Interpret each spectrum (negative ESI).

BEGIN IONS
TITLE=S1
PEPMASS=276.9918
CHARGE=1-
57.077 3
61.988 6
66.078 3
76.921 3
100.125 3
141.092 4
152.931 3
192.989 100 C5H2F4NaO2- loss of CH2F2O2
209.079 15
212.995 14 C5H3F5NaO2- loss of CHFO2
END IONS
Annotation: Composition C6H4F6NaO4-; not identified further. This ion alone may not settle the call. (p = 0.95). Retention 8.3 min. CE 35.

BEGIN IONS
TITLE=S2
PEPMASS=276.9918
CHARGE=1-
57.022 3
61.988 6
168.989 7 C3H2F4NaO2- loss of C3H2F2O2
192.989 100 C5H2F4NaO2- loss of CH2F2O2
212.995 17 C5H3F5NaO2- loss of CHFO2
216.990 4
236.996 3
267.246 4
END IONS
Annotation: Composition C6H4F6NaO4-; not identified further. This ion alone may not settle the call. (p = 0.96). Retention 8.5 min. CE 35.

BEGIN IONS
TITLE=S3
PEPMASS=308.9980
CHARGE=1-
61.988 8
104.953 9
130.992 5
144.944 3
154.992 8
199.017 3
204.989 100
205.993 4
220.984 8
224.996 26 C6H3F5NaO2- loss of CH2F2O2
261.117 4
261.210 4
287.995 4
297.238 4
END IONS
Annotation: Ion C7H5F7NaO4-, likely [M-H+HCOONa]- of C6H5F7O2; structure open. This ion alone may not settle the call. (p = 0.91). Retention 8.1 min. CE 35.

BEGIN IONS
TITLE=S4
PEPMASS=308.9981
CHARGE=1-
61.988 9
104.953 6
154.992 6
204.989 100
207.069 2
224.996 35 C6H3F5NaO2- loss of CH2F2O2
242.736 2
245.002 8 C6H4F6NaO2- loss of CHFO2
END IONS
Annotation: Ion C7H5F7NaO4-, likely [M-H+HCOONa]- of C6H5F7O2; structure open. This ion alone may not settle the call. (p = 0.91). Retention 8.3 min. CE 35.

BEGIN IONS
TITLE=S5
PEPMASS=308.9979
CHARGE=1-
54.978 5
68.995 6
75.969 5
76.960 5
104.953 17
154.992 7
182.987 8 C6F5O- loss of CH5F2NaO3
204.989 100
220.984 7
224.995 34 C6H3F5NaO2- loss of CH2F2O2
245.003 6
247.313 5
END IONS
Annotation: Ion C7H5F7NaO4-, likely [M-H+HCOONa]- of C6H5F7O2; structure open. This ion alone may not settle the call. (p = 0.91). Retention 8.0 min. CE 35.

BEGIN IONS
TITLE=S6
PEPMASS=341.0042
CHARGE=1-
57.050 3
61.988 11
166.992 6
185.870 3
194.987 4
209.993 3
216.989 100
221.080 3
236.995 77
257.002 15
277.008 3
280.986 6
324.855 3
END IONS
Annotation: Unknown. Retention 8.5 min. CE 35.

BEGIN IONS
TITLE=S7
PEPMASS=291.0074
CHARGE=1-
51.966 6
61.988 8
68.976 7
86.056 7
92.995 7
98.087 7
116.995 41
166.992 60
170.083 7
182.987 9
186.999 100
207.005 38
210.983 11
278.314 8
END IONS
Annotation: Unknown. Retention 8.4 min. CE 35.

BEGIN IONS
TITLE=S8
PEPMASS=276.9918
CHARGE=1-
61.988 3
118.992 3
142.992 3
148.152 2
157.166 2
168.990 3
181.188 2
192.989 100 C5H2F4NaO2- loss of CH2F2O2
204.050 2
209.079 8
212.996 20 C5H3F5NaO2- loss of CHFO2
247.205 3
END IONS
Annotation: Composition C6H4F6NaO4-; not identified further. This ion alone may not settle the call. (p = 0.95). Retention 8.4 min. CE 35.

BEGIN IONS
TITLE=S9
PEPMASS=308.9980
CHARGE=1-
61.988 15
65.088 3
66.961 3
77.040 3
79.047 3
104.953 12
112.985 3
121.100 3
125.134 3
154.992 4
179.153 3
204.989 100
224.995 39 C6H3F5NaO2- loss of CH2F2O2
245.001 7 C6H4F6NaO2- loss of CHFO2
248.978 4 C7F7O2- loss of H5NaO2
263.042 3
266.740 3
270.029 3
END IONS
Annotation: Composition C7H5F7NaO4-; not identified further. This ion alone may not settle the call. (p = 0.98). Retention 8.2 min. CE 35.

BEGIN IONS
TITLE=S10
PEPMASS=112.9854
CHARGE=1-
68.995 100 CF3- loss of CO2
84.990 2
END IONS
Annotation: Composition C2F3O2-; not identified further. Class: Carboxylic acids and derivatives. May be an in-source fragment. (p = 0.97). Retention 7.9 min. CE 35.

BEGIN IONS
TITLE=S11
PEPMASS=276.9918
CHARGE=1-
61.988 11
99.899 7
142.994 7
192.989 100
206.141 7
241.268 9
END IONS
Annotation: Unassigned. Retention 8.8 min. CE 35.

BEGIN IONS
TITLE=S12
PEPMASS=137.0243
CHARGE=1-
51.918 17
54.945 13
79.941 13
93.034 100 C6H5O- loss of CO2
96.105 14
137.024 15 precursor
END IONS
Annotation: Ion C7H5O3-, likely [M-H]- of C7H6O3; structure open. (p = 0.95). Retention 8.3 min. CE 35.
Ranked candidates for C7H6O3 [M-H]-: Salicylic acid, O=C(O)c1ccccc1O 34%; 4-Hydroxybenzoic acid, O=C(O)c1ccc(O)cc1 3%; something else 63%

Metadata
Source: Vibrio cholerae
Instrument: Thermo Fusion Orbitrap
Study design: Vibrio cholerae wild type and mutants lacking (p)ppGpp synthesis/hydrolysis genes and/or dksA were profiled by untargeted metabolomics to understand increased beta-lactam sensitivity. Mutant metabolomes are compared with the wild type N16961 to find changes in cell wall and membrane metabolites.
Strain: N16961 background
Genotype: wild type
Material: bacterial cells
Method: rp neg
Sample: sample source: Bacterial origin
Project: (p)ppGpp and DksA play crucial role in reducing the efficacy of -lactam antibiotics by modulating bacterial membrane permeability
